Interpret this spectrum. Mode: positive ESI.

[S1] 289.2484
289.2527:12[C20H33O+ (precursor)] 271.2400:13 201.1646:14[C15H21+] 189.1628:20[C14H21+] 175.1483:11[C13H19+] 173.1312:20 163.1486:30[C12H19+] 161.1323:37[C12H17+] 159.1158:11[C12H15+] 149.1331:43[C11H17+] 147.1167:41[C11H15+] 145.1012:15[C11H13+] 137.1324:16[C10H17+] 135.1171:29[C10H15+] 133.1014:31[C10H13+] 123.1164:44[C9H15+] 123.0803:13[C8H11O+] 121.1010:57[C9H13+] 119.0847:27[C9H11+] 111.0802:12[C7H11O+] 109.1012:79[C8H13+] 107.0856:53[C8H11+] 105.0699:28[C8H9+] 97.0647:11[C6H9O+] 96.0885:12 95.0858:100[C7H11+] 93.0707:57[C7H9+] 91.0540:17[C7H7+] 83.0853:20[C6H11+] 82.0711:11 81.0697:99[C6H9+] 79.0538:14[C6H7+] 69.0695:52[C5H9+] 67.0540:23[C5H7+] 57.0694:15[C4H9+] 55.0535:32[C4H7+]
Which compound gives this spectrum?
Level 3: related to the [M+H]+ ion of b-Caryophyllene oxide, C=C1CCC2OC2(C)CCC2C1CC2(C)C, with +C5H8 (+68.0626 Da). (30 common, 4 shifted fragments) So [M+H]+ of C20H32O. Treat the relationship as a lead only. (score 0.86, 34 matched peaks). Retention 8.8 min.

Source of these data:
Organism: Taonia atomaria
MS platform: LCMS q-Tof
Preparation in this study: Fronds dipped 5 s in methanol; UHPLC (Kinetex phenylhexyl) with Bruker QToF Impact II, positive ESI; XCMS processing.
Material: algal surface extract
Extract: methanol, 5 s dip
Project: Taonia atomaria surface metabolome 2017 monitoring
Keywords: Seaweed, Taonia atomaria, Surface metabolome, Epibiosis, LCMS
